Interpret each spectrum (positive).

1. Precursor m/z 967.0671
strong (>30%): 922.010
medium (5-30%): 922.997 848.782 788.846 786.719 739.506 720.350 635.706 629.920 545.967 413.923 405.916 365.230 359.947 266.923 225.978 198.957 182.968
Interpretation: Unknown. Eluted at 146 s.

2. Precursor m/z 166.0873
strong (>30%): 166.086 [precursor] 120.081 [C8H10N+ (loss of CH2O2)]
medium (5-30%): 148.978 143.029 131.048 130.965 129.985 128.941 103.056 84.961
weak (<5%): 154.962 137.960 131.071 130.851 125.988 121.085 118.939 109.066
Interpretation: Likely formula C9H11NO2 ([M+H]+, ion C9H12NO2+). (p = 0.92). Eluted at 91 s.
Structure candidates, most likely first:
Cinnamic acid, O=C(O)C=Cc1ccccc1 as [M+NH4]+ (0.13)
Phenylalanine, NC(Cc1ccccc1)C(=O)O as [M+H]+ (0.11)
other (0.76)

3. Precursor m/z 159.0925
strong (>30%): 159.092 [precursor] 132.082 [C9H10N+ (loss of HCN)]
medium (5-30%): 142.067 [C10H8N+ (loss of NH3)] 130.065 [C9H8N+ (loss of CH3N)] 115.054 [C9H7+ (loss of CH4N2)] 106.993
weak (<5%): 146.957 142.984 141.960 140.953 131.067 129.037 128.957 125.001 117.978 113.957 100.942 84.951
Interpretation: Likely formula C10H10N2 ([M+H]+, ion C10H11N2+). (p = 0.92). Eluted at 168 s.
Structure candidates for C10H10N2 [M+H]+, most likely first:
1,5-Naphthalenediamine, Nc1cccc2c(N)cccc12 (0.33)
1,8-Diaminonaphthalene, Nc1cccc2cccc(N)c12 (0.08)
naphthalene-2,6-diamine, Nc1ccc2cc(N)ccc2c1 (0.03)
other (0.56)

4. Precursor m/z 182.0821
strong (>30%): 182.083 [precursor] 165.056 [C9H9O3+ (loss of NH3)] 136.076 [C8H10NO+ (loss of CH2O2)] 123.045 [C7H7O2+ (loss of C2H5NO)]
medium (5-30%): 147.045 [C9H7O2+ (loss of H2O + NH3)] 137.080 119.050 [C8H7O+ (loss of CH5NO2)]
weak (<5%): 166.061 95.051 [C6H7O+ (loss of C3H5NO2)] 91.055 [C7H7+ (loss of C2H5NO3)]
Interpretation: Tyrosine, C9H11NO3, [M+H]+, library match (level 2). SMILES NC(Cc1ccc(O)cc1)C(=O)O. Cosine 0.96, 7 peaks. Eluted at 35 s.

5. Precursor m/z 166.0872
strong (>30%): 166.090 120.081 [C8H10N+ (loss of CH2O2)] 84.961
medium (5-30%): 149.058 148.084 146.945 142.023 136.961 128.940 124.977 121.082 103.055 [C8H7+ (loss of CH5NO2)]
weak (<5%): 150.059 148.978 144.001 120.982 105.034 [C7H5O+ (loss of C2H7NO)] 103.955
Interpretation: Likely formula C9H11NO2 ([M+H]+, ion C9H12NO2+). (p = 0.90). Eluted at 89 s.
Structure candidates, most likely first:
Cinnamic acid, O=C(O)C=Cc1ccccc1 as [M+NH4]+ (0.13)
Phenylalanine, NC(Cc1ccccc1)C(=O)O as [M+H]+ (0.06)
other (0.81)

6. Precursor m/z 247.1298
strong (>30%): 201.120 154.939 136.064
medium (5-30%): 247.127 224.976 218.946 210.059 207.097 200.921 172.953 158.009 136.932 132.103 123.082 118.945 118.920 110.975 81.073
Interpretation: Unknown. Eluted at 127 s.

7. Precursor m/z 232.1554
strong (>30%): 232.156 [precursor] 85.029 [C4H5O2+ (loss of C7H17NO2)]
medium (5-30%): 212.979 208.975 207.023 205.045 190.961 186.890 185.927 179.965 174.906 174.087 173.081 [C8H13O4+ (loss of C3H9N)] 162.971 153.952 152.041 144.101 [C7H14NO2+ (loss of C4H8O2)] 126.093 [C7H12NO+ (loss of C4H10O3)]
Interpretation: [M+H]+ of CAR 4:0, C11H21NO4 (rule-based lipid annotation). The spectrum gives chain length, not branching or attachment site. Eluted at 156 s.

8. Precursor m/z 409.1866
strong (>30%): 205.098 [C11H13N2O2+] 188.071 [C11H10NO2+]
medium (5-30%): 206.101 189.077 159.092 [C10H11N2+] 146.061 [C9H8NO+] 118.065 [C8H8N+]
weak (<5%): 407.174 378.875 352.041 341.240 230.947 227.102 170.063 160.098 143.074 130.066 [C9H8N+] 115.054
Interpretation: Ion formula C22H25N4O4+; adduct and structure open. Class: Indoles and derivatives. (p = 0.99). Eluted at 169 s.

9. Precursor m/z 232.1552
strong (>30%): 232.155 [precursor] 85.030 [C4H5O2+ (loss of C7H17NO2)]
medium (5-30%): 224.046 223.049 222.017 221.901 215.963 214.868 205.034 173.083 [C8H13O4+ (loss of C3H9N)] 144.960 126.093 [C7H12NO+ (loss of C4H10O3)] 95.085 [C7H11+ (loss of C4H11NO4)] 86.034 84.080 [C5H10N+ (loss of C6H12O4)]
weak (<5%): 209.040 160.910 144.104
Interpretation: Level 3: CAR 4:0 | C11H21NO4 | [M+H]+. Eluted at 151 s.

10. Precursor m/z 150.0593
strong (>30%): 150.059 [precursor] 133.033 [C5H9O2S+ (loss of NH3)] 104.054 [C4H10NS+ (loss of CH2O2)]
medium (5-30%): 102.055 [C4H8NO2+ (loss of CH4S)] 87.027 [C4H7S+ (loss of CH5NO2)]
weak (<5%): 134.038 106.049 105.056 84.963
Interpretation: [M+H]+ of C5H11NO2S: Methionine, CSCCC(N)C(=O)O. Class: Carboxylic acids and derivatives. (p = 0.91). Eluted at 25 s.
Structure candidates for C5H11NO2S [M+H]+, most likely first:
Methionine, CSCCC(N)C(=O)O (0.91)
other (0.09)

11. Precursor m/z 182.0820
strong (>30%): 182.082 [precursor] 165.055 [C9H9O3+ (loss of NH3)] 136.077 [C8H10NO+ (loss of CH2O2)] 123.045 [C7H7O2+ (loss of C2H5NO)]
medium (5-30%): 147.045 [C9H7O2+ (loss of H2O + NH3)] 137.079 119.050 [C8H7O+ (loss of CH5NO2)] 91.054 [C7H7+ (loss of C2H5NO3)]
weak (<5%): 166.057 124.049 97.969 95.050 [C6H7O+ (loss of C3H5NO2)]
Interpretation: Level 2: Tyrosine | C9H11NO3 | [M+H]+ | NC(Cc1ccc(O)cc1)C(=O)O. Belongs to Organic acids and derivatives / Carboxylic acids and derivatives. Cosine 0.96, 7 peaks. Eluted at 36 s.

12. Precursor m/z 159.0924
strong (>30%): 159.093 [precursor]
medium (5-30%): 142.066 [C10H8N+ (loss of NH3)] 132.081 [C9H10N+ (loss of HCN)] 130.065 [C9H8N+ (loss of CH3N)] 117.937 115.058
weak (<5%): 141.965 133.083 131.068 130.970 128.951 117.061 116.979 116.951 113.967 100.942 99.081 97.953
Interpretation: Likely formula C10H10N2 ([M+H]+, ion C10H11N2+). (p = 0.92). Eluted at 170 s.
Structure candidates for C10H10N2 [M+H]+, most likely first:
1,5-Naphthalenediamine, Nc1cccc2c(N)cccc12 (0.20)
1,8-Diaminonaphthalene, Nc1cccc2cccc(N)c12 (0.07)
1,2,3,4-tetrahydroisoquinoline-3-carbonitrile, N#CC1Cc2ccccc2CN1 (0.05)
other (0.68)

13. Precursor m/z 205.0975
strong (>30%): 188.071 [C11H10NO2+ (loss of NH3)] 146.061 [C9H8NO+ (loss of C2H5NO)]
medium (5-30%): 205.097 [precursor] 189.075 170.061 [C11H8NO+ (loss of H2O + NH3)] 159.092 [C10H11N2+ (loss of CH2O2)] 144.082 [C10H10N+ (loss of CH3NO2)] 143.074 142.067 [C10H8N+ (loss of CH5NO2)] 132.082 [C9H10N+ (loss of C2H3NO2)] 118.066 [C8H8N+ (loss of C3H5NO2)]
weak (<5%): 165.006 147.065 147.015 130.064 117.060 115.054 [C9H7+ (loss of C2H6N2O2)] 84.960
Interpretation: Putatively Tryptophan (C11H12N2O2, [M+H]+): c1(CC(N)C(=O)O)c[nH]c2ccccc12 Ambiguous: O=C(O)CNCc1c[nH]c2ccccc12 fits too. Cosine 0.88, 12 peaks. Eluted at 166 s.

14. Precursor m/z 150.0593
strong (>30%): 150.059 [precursor] 133.033 [C5H9O2S+ (loss of NH3)] 104.054 [C4H10NS+ (loss of CH2O2)]
medium (5-30%): 102.056 [C4H8NO2+ (loss of CH4S)]
weak (<5%): 135.027 134.035 87.026 85.029 84.044
Interpretation: [M+H]+ of C5H11NO2S: Methionine, CSCCC(N)C(=O)O. Class: Carboxylic acids and derivatives. (p = 0.91). Eluted at 23 s.
Structure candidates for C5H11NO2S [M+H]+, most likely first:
Methionine, CSCCC(N)C(=O)O (0.91)
other (0.09)

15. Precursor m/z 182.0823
strong (>30%): 182.083 [precursor] 165.055 [C9H9O3+ (loss of NH3)] 136.077 [C8H10NO+ (loss of CH2O2)]
medium (5-30%): 147.043 137.080 123.045 [C7H7O2+ (loss of C2H5NO)] 119.050 [C8H7O+ (loss of CH5NO2)]
weak (<5%): 113.963 95.052 91.055 [C7H7+ (loss of C2H5NO3)]
Interpretation: Neutral formula C9H11NO3 ([M+H]+); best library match Tyrosine, SMILES NC(Cc1ccc(O)cc1)C(=O)O. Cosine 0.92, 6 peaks. Eluted at 28 s.

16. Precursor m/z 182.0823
strong (>30%): 182.084 [precursor] 165.056 [C9H9O3+ (loss of NH3)] 136.076 [C8H10NO+ (loss of CH2O2)]
medium (5-30%): 147.044 [C9H7O2+ (loss of H2O + NH3)] 123.045 [C7H7O2+ (loss of C2H5NO)] 119.050 [C8H7O+ (loss of CH5NO2)]
weak (<5%): 166.059 137.032 97.970 91.056 [C7H7+ (loss of C2H5NO3)]
Interpretation: Tyrosine, C9H11NO3, [M+H]+, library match (level 2). SMILES c1(O)ccc(CC(N)C(=O)O)cc1. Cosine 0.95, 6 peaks. Eluted at 29 s.

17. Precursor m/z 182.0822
strong (>30%): 182.083 [precursor] 165.056 [C9H9O3+ (loss of NH3)] 136.076 [C8H10NO+ (loss of CH2O2)] 123.044 [C7H7O2+ (loss of C2H5NO)]
medium (5-30%): 147.045 [C9H7O2+ (loss of H2O + NH3)] 119.049 [C8H7O+ (loss of CH5NO2)]
weak (<5%): 137.077 128.025
Interpretation: Putatively Tyrosine (C9H11NO3, [M+H]+): NC(Cc1ccc(O)cc1)C(=O)O. (Organic acids and derivatives > Carboxylic acids and derivatives). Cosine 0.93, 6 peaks. Eluted at 27 s.

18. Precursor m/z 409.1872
strong (>30%): 205.099 [C11H13N2O2+] 188.070
medium (5-30%): 206.100 189.076 159.092 [C10H11N2+] 146.060
weak (<5%): 390.149 256.118 190.078 147.064 144.080 132.078 118.067 [C8H8N+] 117.060 116.062
Interpretation: Ion formula C22H25N4O4+; adduct and structure open. (p = 0.99). Eluted at 170 s.

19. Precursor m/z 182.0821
strong (>30%): 182.081 [precursor] 165.055 [C9H9O3+ (loss of NH3)] 136.076 [C8H10NO+ (loss of CH2O2)]
medium (5-30%): 147.046 [C9H7O2+ (loss of H2O + NH3)] 137.080 123.044 [C7H7O2+ (loss of C2H5NO)] 119.050 [C8H7O+ (loss of CH5NO2)]
weak (<5%): 166.060 141.960 124.048 118.065 97.969 91.055
Interpretation: Tyrosine, C9H11NO3, [M+H]+, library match (level 2). SMILES NC(Cc1ccc(O)cc1)C(=O)O. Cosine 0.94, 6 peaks. Eluted at 30 s.

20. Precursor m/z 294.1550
strong (>30%): 276.146 [C12H22NO6+ (loss of H2O)]
medium (5-30%): 294.153 [precursor] 277.148 265.072 258.130 256.949 248.153 [C11H22NO5+ (loss of CH2O2)] 246.952 235.056 231.140 230.139 [C11H20NO4+ (loss of CH2O2 + H2O)] 212.128 [C11H18NO3+ (loss of CH6O4)] 207.019 161.016 142.999 [C5H3O5+ (loss of C7H21NO2)] 132.099 86.099
weak (<5%): 159.068
Interpretation: Ion formula C12H24NO7+; adduct and structure open. (p = 0.92). Eluted at 38 s.

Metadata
Species: Mus musculus
Acquired on: maXis 4G
Sample metadata: dose: undiluted; material: peripheral blood plasma; extract: methanol; setting: germ-free
Project: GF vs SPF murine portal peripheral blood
